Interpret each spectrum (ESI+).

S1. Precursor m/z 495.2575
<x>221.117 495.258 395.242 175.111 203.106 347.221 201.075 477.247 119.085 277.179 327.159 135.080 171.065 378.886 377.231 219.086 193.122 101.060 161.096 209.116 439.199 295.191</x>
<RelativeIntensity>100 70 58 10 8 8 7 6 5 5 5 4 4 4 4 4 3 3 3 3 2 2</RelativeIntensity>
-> Formula only (level 4): ion C26H39O9+; adduct uncertain. RT = 534 s.
Peak assignments: 495.258 = precursor | 477.247 = C26H37O8+ (H2O lost) | 395.242 = C22H35O6+ (C4H4O3 lost) | 377.231 = C22H33O5+ (C4H6O4 lost) | 347.221 = C21H31O4+ (C5H8O5 lost) | 277.179 = C17H25O3+ | 221.117 = C13H17O3+ | 203.106 = C13H15O2+ | 201.075 = C9H13O5+ | 175.111 = C12H15O+ | 171.065 = C8H11O4+ | 135.080 = C9H11O+ | 119.085 = C9H11+

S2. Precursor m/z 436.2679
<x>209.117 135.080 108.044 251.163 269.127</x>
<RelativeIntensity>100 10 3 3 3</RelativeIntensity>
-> Ion C24H38NO6+, likely [M+NH4]+ of C24H34O6; structure open. Likely class: Benzene and substituted derivatives. Estimated probability 0.98. RT = 574 s.
Peak assignments: 209.117 = C12H17O3+ | 135.080 = C9H11O+
Candidates for C24H34O6 [M+NH4]+, with the chance of each: CC(C)OCC(O)COc1ccc(C(C)(C)c2ccc(OCC(O)CO)cc2)cc1 (49%) | other (51%)

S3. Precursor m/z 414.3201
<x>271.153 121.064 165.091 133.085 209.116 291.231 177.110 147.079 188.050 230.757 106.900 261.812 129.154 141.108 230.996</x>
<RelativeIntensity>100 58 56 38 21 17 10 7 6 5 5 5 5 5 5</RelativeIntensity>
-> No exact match. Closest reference: MG 18:3 ([M+NH4]+ 370.2952), shifted by +44.0262 (+C2H4O). Likely C23H40O5, observed as [M+NH4]+. The scaffold is a hypothesis. RT = 980 s.
Peak assignments: 271.153 = C14H23O5+ (C9H21N lost) | 209.116 = C12H17O3+ | 165.091 = C10H13O2+ | 147.079 = C10H11O+ | 121.064 = C8H9O+

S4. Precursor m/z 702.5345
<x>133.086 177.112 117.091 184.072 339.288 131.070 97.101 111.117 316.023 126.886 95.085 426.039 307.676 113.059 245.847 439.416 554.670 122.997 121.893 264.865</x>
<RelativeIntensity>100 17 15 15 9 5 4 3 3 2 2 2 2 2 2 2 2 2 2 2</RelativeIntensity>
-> Ion C35H76NO12+, likely [M+NH4]+ of C35H72O12; structure open. Likely class: Organooxygen compounds. Estimated probability 0.94. RT = 1058 s.
Peak assignments: 339.288 = C21H39O3+ | 184.072 = C9H12O4+• | 177.112 = C8H17O4+ | 133.086 = C6H13O3+ | 131.070 = C6H11O3+ | 117.091 = C6H13O2+ | 97.101 = C7H13+
Candidates for C35H72O12 [M+NH4]+, with the chance of each: CCCCCCCCCCCCCOCCOCCOCCOCCOCCOCCOCCOCCOCCOCCOCCO (23%) | CC(C)CCCCCCCCCCOCCOCCOCCOCCOCCOCCOCCOCCOCCOCCOCCO (11%) | other (66%)

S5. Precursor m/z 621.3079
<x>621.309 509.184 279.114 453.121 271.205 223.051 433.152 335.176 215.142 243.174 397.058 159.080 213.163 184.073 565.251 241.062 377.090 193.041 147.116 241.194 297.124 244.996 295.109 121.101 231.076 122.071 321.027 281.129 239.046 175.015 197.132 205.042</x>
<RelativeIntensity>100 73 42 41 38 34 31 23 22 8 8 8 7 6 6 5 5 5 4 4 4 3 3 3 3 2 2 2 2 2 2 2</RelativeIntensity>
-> Ion C33H51O7P2+, likely [M+H]+ of C33H50O7P2; structure open. Likely class: Benzene and substituted derivatives. Estimated probability 0.96. RT = 1626 s.
Peak assignments: 621.309 = precursor | 509.184 = C25H35O7P2+ (C8H16 lost) | 453.121 = C21H27O7P2+ (C12H24 lost) | 433.152 = C19H31O7P2+ (C14H20 lost) | 397.058 = C17H19O7P2+ | 377.090 = C15H23O7P2+ | 297.124 = C15H22O4P+ | 279.114 = C15H20O3P+ | 271.205 = C19H27O+ | 244.996 = C5H11O7P2+ | 243.174 = C17H23O+ | 241.194 = C18H25+ | 241.062 = C11H14O4P+ | 223.051 = C11H12O3P+ | 215.142 = C15H19O+ | 213.163 = C16H21+ | 159.080 = C11H11O+ | 147.116 = C11H15+
Candidates for C33H50O7P2 [M+H]+, with the chance of each: CC(C)(C)c1ccc(OP2OCC3(CO2)COP(=O)(Oc2ccc(C(C)(C)C)cc2C(C)(C)C)OC3)c(C(C)(C)C)c1 (30%) | CC(C)(C)c1ccc(OP2(=O)OCC3(CO2)COP(=O)(c2ccc(C(C)(C)C)cc2C(C)(C)C)OC3)c(C(C)(C)C)c1 (in silico) (4%) | other (66%)

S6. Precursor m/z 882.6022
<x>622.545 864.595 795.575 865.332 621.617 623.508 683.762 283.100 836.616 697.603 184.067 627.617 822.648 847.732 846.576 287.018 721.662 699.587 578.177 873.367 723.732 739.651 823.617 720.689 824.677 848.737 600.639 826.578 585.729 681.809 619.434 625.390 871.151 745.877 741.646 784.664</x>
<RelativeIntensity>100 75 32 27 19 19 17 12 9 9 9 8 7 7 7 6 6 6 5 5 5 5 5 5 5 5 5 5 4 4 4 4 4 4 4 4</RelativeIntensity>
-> The ion is C45H89NO13P+. Likely class: Glycerophospholipids. Another ion of the same compound would help confirm this. Estimated probability 0.91. RT = 1955 s.
Peak assignments: 864.595 = C45H87NO12P+ (H2O lost) | 826.578 = C42H85NO12P+ (C3H4O lost) | 795.575 = C42H84O11P+ (C3H5NO2 lost) | 623.508 = C34H71O9+ | 621.617 = C41H81O3+ | 283.100 = C20H13NO+•

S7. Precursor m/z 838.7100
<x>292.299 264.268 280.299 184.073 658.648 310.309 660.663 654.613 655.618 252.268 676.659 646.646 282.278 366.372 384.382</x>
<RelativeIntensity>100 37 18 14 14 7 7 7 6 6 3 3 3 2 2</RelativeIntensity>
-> Lipid: HexCer 44:2;O2 (C50H95NO8, [M+H]+). RT = 3580 s.
Peak assignments: 660.663 = C44H86NO2+ (C6H10O6 lost) | 658.648 = C44H84NO2+ (C6H12O6 lost) | 310.309 = C20H40NO+ | 292.299 = C20H38N+ | 280.299 = C19H38N+ | 264.268 = C18H34N+ | 252.268 = C17H34N+

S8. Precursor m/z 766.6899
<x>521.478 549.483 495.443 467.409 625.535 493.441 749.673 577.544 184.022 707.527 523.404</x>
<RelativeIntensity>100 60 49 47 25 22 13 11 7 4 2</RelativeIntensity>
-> The ion is C47H92NO6+. Likely class: Glycerolipids. Estimated probability 1.00. RT = 3852 s.
Peak assignments: 495.443 = C31H59O4+ | 467.409 = C29H55O4+

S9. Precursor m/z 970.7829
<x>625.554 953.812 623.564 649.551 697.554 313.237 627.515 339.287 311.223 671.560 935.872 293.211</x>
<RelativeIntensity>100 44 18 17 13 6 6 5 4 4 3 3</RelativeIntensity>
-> Ion C63H104NO6+, likely [M+NH4]+ of C63H100O6; structure open. Likely class: Glycerolipids. Estimated probability 0.99. RT = 3902 s.
Peak assignments: 697.554 = C48H73O3+ | 649.551 = C44H73O3+ | 627.515 = C44H67O2+ | 625.554 = C42H73O3+ | 623.564 = C42H73NO2+• | 339.287 = C21H39O3+ | 313.237 = C18H33O4+

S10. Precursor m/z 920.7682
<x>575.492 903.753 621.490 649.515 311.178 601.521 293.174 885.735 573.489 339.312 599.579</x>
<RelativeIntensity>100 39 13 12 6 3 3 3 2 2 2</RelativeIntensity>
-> The ion is C59H102NO6+. Likely class: Glycerolipids. Estimated probability 0.97. RT = 3906 s.
Peak assignments: 649.515 = C43H69O4+ | 621.490 = C41H65O4+ | 575.492 = C36H65NO4+• | 311.178 = C24H23+

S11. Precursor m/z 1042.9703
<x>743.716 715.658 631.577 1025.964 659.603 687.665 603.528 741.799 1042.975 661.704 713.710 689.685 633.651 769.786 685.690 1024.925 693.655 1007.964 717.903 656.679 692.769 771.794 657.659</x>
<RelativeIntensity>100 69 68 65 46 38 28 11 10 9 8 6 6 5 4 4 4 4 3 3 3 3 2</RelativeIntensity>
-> The ion is C67H128NO6+. Likely class: Glycerolipids. Estimated probability 0.95. RT = 4462 s.
Peak assignments: 1042.975 = precursor | 1025.964 = C67H127NO5+• | 743.716 = C49H93NO3+• | 715.658 = C47H87O4+ | 687.665 = C46H87O3+ | 633.651 = C43H85O2+

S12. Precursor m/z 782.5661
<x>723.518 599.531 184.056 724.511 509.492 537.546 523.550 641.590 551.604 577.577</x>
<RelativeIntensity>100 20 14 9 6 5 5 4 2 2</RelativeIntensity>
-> The ion is C44H81NO8P+. Estimated probability 0.94. RT = 4799 s.
Peak assignments: 723.518 = C41H74NO7P+• | 509.492 = C33H65O3+

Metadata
Organism: Homo sapiens
Acquired on: LTQ Orbitrap Velos
Preparation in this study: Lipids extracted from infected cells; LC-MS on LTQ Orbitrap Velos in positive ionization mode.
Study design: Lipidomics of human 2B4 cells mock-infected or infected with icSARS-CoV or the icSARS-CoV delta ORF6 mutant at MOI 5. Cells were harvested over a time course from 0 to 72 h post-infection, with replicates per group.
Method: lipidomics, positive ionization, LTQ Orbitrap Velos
Strain: 2B4
Time: 36 h post-infection
Treatment: icSARS-CoV infection
Dose: MOI 5
Material: cells
Dataset: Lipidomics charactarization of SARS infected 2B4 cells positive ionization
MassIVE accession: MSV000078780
